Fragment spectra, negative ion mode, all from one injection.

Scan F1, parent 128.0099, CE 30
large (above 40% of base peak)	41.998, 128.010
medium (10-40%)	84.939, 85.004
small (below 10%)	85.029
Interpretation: The ion is C3H2N3O3-. Observed at 357 s.
Peak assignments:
  41.998: CNO- (loss of C2H2N2O2)
  85.004: C2HN2O2- (loss of HNCO)
  128.010: C3H2N3O3- (precursor)

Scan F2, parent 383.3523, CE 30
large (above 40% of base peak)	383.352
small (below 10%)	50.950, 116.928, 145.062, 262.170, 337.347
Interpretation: The ion is C24H47O3-. Class: Fatty Acyls. Observed at 359 s.
Peak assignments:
  337.347: C23H45O- (loss of CH2O2)
  383.352: C24H47O3- (precursor)

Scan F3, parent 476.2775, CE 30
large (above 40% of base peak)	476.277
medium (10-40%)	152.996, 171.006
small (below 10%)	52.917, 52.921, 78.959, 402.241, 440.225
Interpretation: The ion is C23H43NO7P-. Class: Glycerophospholipids. Observed at 360 s.
Peak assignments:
  78.959: O3P-
  152.996: C3H6O5P-
  171.006: C3H8O6P-
  402.241: C20H37NO5P- (loss of C3H6O2)
  476.277: C23H43NO7P- (precursor)

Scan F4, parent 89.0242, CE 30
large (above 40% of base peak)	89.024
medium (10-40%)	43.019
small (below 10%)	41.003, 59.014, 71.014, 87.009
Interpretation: The ion is C3H5O3-. May be an in-source fragment. Observed at 361 s.
Peak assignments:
  41.003: C2HO- (loss of CH4O2)
  43.019: C2H3O- (loss of CH2O2)
  59.014: C2H3O2- (loss of CH2O)
  71.014: C3H3O2- (loss of H2O)
  89.024: C3H5O3- (precursor)

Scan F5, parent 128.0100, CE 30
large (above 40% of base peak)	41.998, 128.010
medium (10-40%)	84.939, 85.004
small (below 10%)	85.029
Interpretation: The ion is C3H2N3O3-. Observed at 361 s.
Peak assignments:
  41.998: CNO- (loss of C2H2N2O2)
  85.004: C2HN2O2- (loss of HNCO)
  128.010: C3H2N3O3- (precursor)

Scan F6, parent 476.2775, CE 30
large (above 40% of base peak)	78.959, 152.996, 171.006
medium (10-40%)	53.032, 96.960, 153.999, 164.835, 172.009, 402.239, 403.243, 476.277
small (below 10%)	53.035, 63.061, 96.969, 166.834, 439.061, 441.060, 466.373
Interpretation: The ion is C23H43NO7P-. Class: Glycerophospholipids. Observed at 363 s.
Peak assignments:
  78.959: O3P-
  96.969: H2O4P-
  152.996: C3H6O5P-
  171.006: C3H8O6P-
  476.277: C23H43NO7P- (precursor)

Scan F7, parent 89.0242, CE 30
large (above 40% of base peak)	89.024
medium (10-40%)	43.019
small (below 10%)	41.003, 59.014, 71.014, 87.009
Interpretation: The ion is C3H5O3-. May be an in-source fragment. Observed at 365 s.
Peak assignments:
  41.003: C2HO- (loss of CH4O2)
  43.019: C2H3O- (loss of CH2O2)
  59.014: C2H3O2- (loss of CH2O)
  71.014: C3H3O2- (loss of H2O)
  89.024: C3H5O3- (precursor)

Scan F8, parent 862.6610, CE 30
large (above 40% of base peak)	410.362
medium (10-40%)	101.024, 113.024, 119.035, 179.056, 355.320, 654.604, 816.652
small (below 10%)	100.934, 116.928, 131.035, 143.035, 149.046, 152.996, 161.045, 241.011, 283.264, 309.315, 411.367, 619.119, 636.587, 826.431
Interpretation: The ion is C47H92NO12-. Observed at 365 s.
Peak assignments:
  101.024: C4H5O3-
  113.024: C5H5O3-
  119.035: C4H7O4-
  143.035: C6H7O4-
  179.056: C6H11O6-
  355.320: C22H43O3-
  410.362: C25H48NO3-
  654.604: C40H80NO5-

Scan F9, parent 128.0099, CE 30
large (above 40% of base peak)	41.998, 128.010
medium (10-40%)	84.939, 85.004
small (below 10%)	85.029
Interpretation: The ion is C3H2N3O3-. Observed at 366 s.
Peak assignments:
  41.998: CNO- (loss of C2H2N2O2)
  85.004: C2HN2O2- (loss of HNCO)
  128.010: C3H2N3O3- (precursor)

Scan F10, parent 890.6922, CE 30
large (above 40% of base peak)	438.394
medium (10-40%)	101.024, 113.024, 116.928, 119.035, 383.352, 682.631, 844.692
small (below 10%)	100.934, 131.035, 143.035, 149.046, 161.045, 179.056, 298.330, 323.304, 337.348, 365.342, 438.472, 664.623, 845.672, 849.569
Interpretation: The ion is C49H96NO12-. Observed at 366 s.
Peak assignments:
  101.024: C4H5O3-
  113.024: C5H5O3-
  119.035: C4H7O4-
  143.035: C6H7O4-
  161.045: C6H9O5-
  179.056: C6H11O6-
  337.348: C23H45O-
  383.352: C24H47O3-
  438.394: C27H52NO3-

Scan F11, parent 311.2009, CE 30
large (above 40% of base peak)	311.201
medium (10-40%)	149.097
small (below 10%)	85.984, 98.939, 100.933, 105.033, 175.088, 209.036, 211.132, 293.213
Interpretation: C21H27O2-; most likely C21H28O2 as [M-H]-. No structure assigned. Class: Benzene and substituted derivatives. Observed at 367 s.
Ranked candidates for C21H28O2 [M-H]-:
  10% 2-[(3,5-diethyl-2-hydroxyphenyl)methyl]-4,6-diethylphenol, CCc1cc(CC)c(O)c(Cc2cc(CC)cc(CC)c2O)c1
  7% 4-tert-butyl-2-[(5-tert-butyl-2-hydroxyphenyl)methyl]phenol, CC(C)(C)c1ccc(O)c(Cc2cc(C(C)(C)C)ccc2O)c1
  5% 2-tert-butyl-6-[(3-tert-butyl-2-hydroxyphenyl)methyl]phenol, CC(C)(C)c1cccc(Cc2cccc(C(C)(C)C)c2O)c1O
  4% 2-tert-butyl-4-[(3-tert-butyl-4-hydroxyphenyl)methyl]phenol, CC(C)(C)c1cc(Cc2ccc(O)c(C(C)(C)C)c2)ccc1O
  4% Cc1cc(O)c(C(C)C)cc1Cc1cc(C(C)C)c(O)cc1C
  70% other
Peak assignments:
  105.033: C7H5O-
  149.097: C10H13O-
  311.201: C21H27O2- (precursor)

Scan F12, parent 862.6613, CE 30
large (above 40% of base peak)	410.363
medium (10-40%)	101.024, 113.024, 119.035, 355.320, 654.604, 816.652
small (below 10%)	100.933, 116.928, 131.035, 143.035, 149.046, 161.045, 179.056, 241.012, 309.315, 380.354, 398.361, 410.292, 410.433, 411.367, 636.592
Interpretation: The ion is C47H92NO12-. Observed at 370 s.
Peak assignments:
  101.024: C4H5O3-
  113.024: C5H5O3-
  119.035: C4H7O4-
  143.035: C6H7O4-
  149.046: C5H9O5-
  161.045: C6H9O5-
  179.056: C6H11O6-
  410.363: C25H48NO3-
  654.604: C40H80NO5-

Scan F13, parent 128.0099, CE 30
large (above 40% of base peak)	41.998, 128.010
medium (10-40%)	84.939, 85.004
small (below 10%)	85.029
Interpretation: The ion is C3H2N3O3-. Observed at 370 s.
Peak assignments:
  41.998: CNO- (loss of C2H2N2O2)
  85.004: C2HN2O2- (loss of HNCO)
  128.010: C3H2N3O3- (precursor)

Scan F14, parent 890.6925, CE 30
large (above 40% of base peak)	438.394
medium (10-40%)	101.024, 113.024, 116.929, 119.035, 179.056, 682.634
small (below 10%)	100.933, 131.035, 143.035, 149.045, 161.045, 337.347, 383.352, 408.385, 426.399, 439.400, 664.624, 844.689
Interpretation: The ion is C49H96NO12-. Observed at 371 s.
Peak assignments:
  101.024: C4H5O3-
  113.024: C5H5O3-
  119.035: C4H7O4-
  131.035: C5H7O4-
  143.035: C6H7O4-
  161.045: C6H9O5-
  179.056: C6H11O6-
  337.347: C23H45O-
  383.352: C24H47O3-
  438.394: C27H52NO3-
  682.634: C42H84NO5-

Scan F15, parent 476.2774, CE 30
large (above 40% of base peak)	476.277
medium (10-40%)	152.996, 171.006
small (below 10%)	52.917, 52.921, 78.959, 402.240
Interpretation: The ion is C23H43NO7P-. Class: Glycerophospholipids. Observed at 371 s.
Peak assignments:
  78.959: O3P-
  152.996: C3H6O5P-
  171.006: C3H8O6P-
  402.240: C20H37NO5P- (loss of C3H6O2)
  476.277: C23H43NO7P- (precursor)

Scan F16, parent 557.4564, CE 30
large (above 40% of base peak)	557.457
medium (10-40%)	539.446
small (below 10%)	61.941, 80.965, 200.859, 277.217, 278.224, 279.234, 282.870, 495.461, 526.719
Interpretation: The ion is C36H61O4-. Class: Fatty Acyls. Observed at 373 s.
Peak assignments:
  277.217: C18H29O2-
  278.224: C18H30O2-•
  539.446: C36H59O3- (loss of H2O)
  557.457: C36H61O4- (precursor)

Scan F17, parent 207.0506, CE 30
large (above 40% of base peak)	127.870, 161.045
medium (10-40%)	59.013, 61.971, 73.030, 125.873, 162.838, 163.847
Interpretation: The ion is C7H11O7-. Observed at 373 s.
Peak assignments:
  59.013: C2H3O2-
  73.030: C3H5O2-
  161.045: C6H9O5- (loss of CH2O2)

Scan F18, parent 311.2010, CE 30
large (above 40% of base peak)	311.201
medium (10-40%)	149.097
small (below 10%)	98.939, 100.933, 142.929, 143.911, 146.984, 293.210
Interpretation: C21H27O2-; most likely C21H28O2 as [M-H]-. No structure assigned. Observed at 373 s.
Ranked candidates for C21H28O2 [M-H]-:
  10% 2-[(3,5-diethyl-2-hydroxyphenyl)methyl]-4,6-diethylphenol, CCc1cc(CC)c(O)c(Cc2cc(CC)cc(CC)c2O)c1
  7% 4-tert-butyl-2-[(5-tert-butyl-2-hydroxyphenyl)methyl]phenol, CC(C)(C)c1ccc(O)c(Cc2cc(C(C)(C)C)ccc2O)c1
  5% 2-tert-butyl-6-[(3-tert-butyl-2-hydroxyphenyl)methyl]phenol, CC(C)(C)c1cccc(Cc2cccc(C(C)(C)C)c2O)c1O
  4% 2-tert-butyl-4-[(3-tert-butyl-4-hydroxyphenyl)methyl]phenol, CC(C)(C)c1cc(Cc2ccc(O)c(C(C)(C)C)c2)ccc1O
  4% Cc1cc(O)c(C(C)C)cc1Cc1cc(C(C)C)c(O)cc1C
  70% other
Peak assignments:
  149.097: C10H13O-
  311.201: C21H27O2- (precursor)

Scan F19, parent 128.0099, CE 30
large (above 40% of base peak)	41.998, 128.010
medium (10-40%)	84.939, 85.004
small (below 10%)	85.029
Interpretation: The ion is C3H2N3O3-. Observed at 374 s.
Peak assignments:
  41.998: CNO- (loss of C2H2N2O2)
  85.004: C2HN2O2- (loss of HNCO)
  128.010: C3H2N3O3- (precursor)

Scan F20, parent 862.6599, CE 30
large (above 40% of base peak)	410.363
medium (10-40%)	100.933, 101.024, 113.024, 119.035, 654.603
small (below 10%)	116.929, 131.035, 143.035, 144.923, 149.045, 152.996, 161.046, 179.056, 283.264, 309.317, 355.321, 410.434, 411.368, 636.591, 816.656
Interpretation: The ion is C47H92NO12-. Observed at 374 s.
Peak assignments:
  101.024: C4H5O3-
  113.024: C5H5O3-
  119.035: C4H7O4-
  131.035: C5H7O4-
  161.046: C6H9O5-
  179.056: C6H11O6-
  355.321: C22H43O3-
  410.363: C25H48NO3-
  654.603: C40H80NO5-
  816.656: C46H90NO10- (loss of CH2O2)

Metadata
Species: Mus musculus
Instrument: Thermo Orbitrap Exploris 120
Material: ileal contents
Extract: 80% methanol-water
Time: 8 weeks
Strain: C57BL/6J
Dose: 24 mg/kg
Treatment: sodium fluoride (gavage)
Study: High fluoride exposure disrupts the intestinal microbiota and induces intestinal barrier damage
